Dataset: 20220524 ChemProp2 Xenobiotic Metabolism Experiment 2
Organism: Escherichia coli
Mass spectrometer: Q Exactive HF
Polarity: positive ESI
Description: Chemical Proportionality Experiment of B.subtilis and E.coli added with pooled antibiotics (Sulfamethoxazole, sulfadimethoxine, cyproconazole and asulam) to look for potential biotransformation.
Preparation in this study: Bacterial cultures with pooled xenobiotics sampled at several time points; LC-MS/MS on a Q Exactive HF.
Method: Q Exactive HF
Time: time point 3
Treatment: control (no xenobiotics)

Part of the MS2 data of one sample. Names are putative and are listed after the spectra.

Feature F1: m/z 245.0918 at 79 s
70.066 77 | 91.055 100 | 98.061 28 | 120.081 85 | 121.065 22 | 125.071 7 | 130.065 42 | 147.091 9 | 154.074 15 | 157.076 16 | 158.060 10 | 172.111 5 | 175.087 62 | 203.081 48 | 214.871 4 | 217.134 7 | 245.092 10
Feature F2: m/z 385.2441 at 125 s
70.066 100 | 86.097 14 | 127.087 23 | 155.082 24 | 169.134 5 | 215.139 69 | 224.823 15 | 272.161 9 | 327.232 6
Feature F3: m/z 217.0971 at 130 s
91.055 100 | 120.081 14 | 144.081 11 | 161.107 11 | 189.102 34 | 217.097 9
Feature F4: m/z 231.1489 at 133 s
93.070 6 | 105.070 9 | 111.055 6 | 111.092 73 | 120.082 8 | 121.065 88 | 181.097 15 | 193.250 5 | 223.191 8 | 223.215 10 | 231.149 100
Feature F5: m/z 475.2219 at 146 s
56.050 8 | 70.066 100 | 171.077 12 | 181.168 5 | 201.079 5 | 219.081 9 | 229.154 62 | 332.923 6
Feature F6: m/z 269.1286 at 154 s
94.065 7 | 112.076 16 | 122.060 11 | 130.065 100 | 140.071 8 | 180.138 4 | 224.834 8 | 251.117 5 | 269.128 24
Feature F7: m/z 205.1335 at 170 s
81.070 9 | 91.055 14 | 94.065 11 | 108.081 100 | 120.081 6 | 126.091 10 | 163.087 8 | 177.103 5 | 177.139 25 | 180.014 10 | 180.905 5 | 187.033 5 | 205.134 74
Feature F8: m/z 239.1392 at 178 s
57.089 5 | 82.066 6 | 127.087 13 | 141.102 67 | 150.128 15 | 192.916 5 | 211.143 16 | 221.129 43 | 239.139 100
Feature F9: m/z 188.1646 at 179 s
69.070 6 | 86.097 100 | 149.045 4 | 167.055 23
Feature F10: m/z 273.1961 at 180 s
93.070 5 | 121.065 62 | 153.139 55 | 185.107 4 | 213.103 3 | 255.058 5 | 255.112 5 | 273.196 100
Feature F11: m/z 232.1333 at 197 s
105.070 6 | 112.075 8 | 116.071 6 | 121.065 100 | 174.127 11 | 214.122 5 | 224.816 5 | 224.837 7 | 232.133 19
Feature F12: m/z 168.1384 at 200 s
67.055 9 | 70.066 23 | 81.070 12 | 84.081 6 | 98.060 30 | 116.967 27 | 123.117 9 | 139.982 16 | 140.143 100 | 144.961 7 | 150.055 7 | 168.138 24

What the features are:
F1 (245.0918): The ion is C13H13N2O3+. May be an in-source fragment. Confidence 0.99.
Peak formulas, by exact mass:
  245.092 = C13H13N2O3+ (precursor)
  203.081 = C11H11N2O2+ (loss of C2H2O)
  175.087 = C10H11N2O+ (loss of C3H2O2)
  158.060 = C10H8NO+ (loss of C3H5NO2)
  157.076 = C10H9N2+ (loss of C3H4O3)
  154.074 = C7H10N2O2+•
  147.091 = C9H11N2+ (loss of C4H2O3)
  130.065 = C9H8N+
  125.071 = C6H9N2O+
  121.065 = C8H9O+
  120.081 = C8H10N+
  98.061 = C5H8NO+
  91.055 = C7H7+
  70.066 = C4H8N+
F2 (385.2441): Ion C18H33N4O5+, likely [M+H]+ of C18H32N4O5; structure open. Likely class: Polypeptides.
Peak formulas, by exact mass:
  272.161 = C12H22N3O4+
  215.139 = C10H19N2O3+
  169.134 = C9H17N2O+
  155.082 = C7H11N2O2+
  127.087 = C6H11N2O+
  86.097 = C5H12N+
  70.066 = C4H8N+
Ranked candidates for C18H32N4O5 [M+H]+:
  CC(C)CC(N)C(=O)NCC(=O)N1CCCC1C(=O)NC(C(=O)O)C(C)C (in silico), p=11%
  CCC(C)C(N)C(=O)NCC(=O)N1CCCC1C(=O)NC(C(=O)O)C(C)C (in silico), p=9%
  not listed, p=80%
F3 (217.0971): The ion is C12H13N2O2+. Confidence 1.00.
Peak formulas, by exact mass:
  217.097 = C12H13N2O2+ (precursor)
  189.102 = C11H13N2O+ (loss of CO)
  161.107 = C10H13N2+ (loss of C2O2)
  144.081 = C10H10N+ (loss of C2H3NO2)
  120.081 = C8H10N+ (loss of C4H3NO2)
  91.055 = C7H7+
F4 (231.1489): The ion is C14H19N2O+. Confidence 0.99.
Peak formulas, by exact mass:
  231.149 = C14H19N2O+ (precursor)
  121.065 = C8H9O+
  120.082 = C8H10N+
  111.092 = C6H11N2+
  111.055 = C5H7N2O+
  105.070 = C8H9+
  93.070 = C7H9+
F5 (475.2219): Ion C20H35N4O7S+, likely [M+H]+ of C20H34N4O7S; structure open.
Peak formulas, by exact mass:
  229.154 = C11H21N2O3+
  171.077 = C7H11N2O3+
  70.066 = C4H8N+
  56.050 = C3H6N+
Ranked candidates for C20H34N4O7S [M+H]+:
  CCC(C)C(NC(=O)C1CCCN1C(=O)C(CCSC)NC(=O)C(N)CC(=O)O)C(=O)O (in silico), p=8%
  CSCCC(NC(=O)C(N)CC(=O)O)C(=O)N1CCCC1C(=O)NC(CC(C)C)C(=O)O (in silico), p=4%
  not listed, p=88%
F6 (269.1286): The ion is C16H17N2O2+. Confidence 0.99.
Peak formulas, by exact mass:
  269.128 = C16H17N2O2+ (precursor)
  140.071 = C7H10NO2+
  130.065 = C9H8N+
  122.060 = C7H8NO+
  112.076 = C6H10NO+
  94.065 = C6H8N+
F7 (205.1335): The ion is C12H17N2O+.
Peak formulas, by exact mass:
  205.134 = C12H17N2O+ (precursor)
  177.139 = C11H17N2+ (loss of CO)
  177.103 = C10H13N2O+ (loss of C2H4)
  163.087 = C9H11N2O+ (loss of C3H6)
  126.091 = C7H12NO+ (loss of C5H5N)
  120.081 = C8H10N+ (loss of C4H7NO)
  108.081 = C7H10N+ (loss of C5H7NO)
  94.065 = C6H8N+
  91.055 = C7H7+
  81.070 = C6H9+
F8 (239.1392): The ion is C12H19N2O3+.
Peak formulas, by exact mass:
  239.139 = C12H19N2O3+ (precursor)
  221.129 = C12H17N2O2+ (loss of H2O)
  150.128 = C10H16N+ (loss of C2H3NO3)
  141.102 = C7H13N2O+ (loss of C5H6O2)
  127.087 = C6H11N2O+
  82.066 = C5H8N+
F9 (188.1646): Ion C10H22NO2+, likely [M+H]+ of C10H21NO2; structure open. Confidence 0.95.
Peak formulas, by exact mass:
  86.097 = C5H12N+
  69.070 = C5H9+
F10 (273.1961): The ion is C17H25N2O+. Confidence 0.99.
Peak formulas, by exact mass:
  273.196 = C17H25N2O+ (precursor)
  185.107 = C12H13N2+ (loss of C5H12O)
  153.139 = C9H17N2+
  121.065 = C8H9O+
  93.070 = C7H9+
F11 (232.1333): The ion is C14H18NO2+. Likely class: Phenols.
Peak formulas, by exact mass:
  232.133 = C14H18NO2+ (precursor)
  214.122 = C14H16NO+ (loss of H2O)
  121.065 = C8H9O+
  116.071 = C5H10NO2+
  112.075 = C6H10NO+
  105.070 = C8H9+
F12 (168.1384): The ion is C10H18NO+.
Peak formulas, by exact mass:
  168.138 = C10H18NO+ (precursor)
  140.143 = C9H18N+ (loss of CO)
  123.117 = C9H15+ (loss of CH3NO)
  98.060 = C5H8NO+ (loss of C5H10)
  84.081 = C5H10N+ (loss of C5H8O)
  81.070 = C6H9+ (loss of C4H9NO)
  70.066 = C4H8N+ (loss of C6H10O)
  67.055 = C5H7+
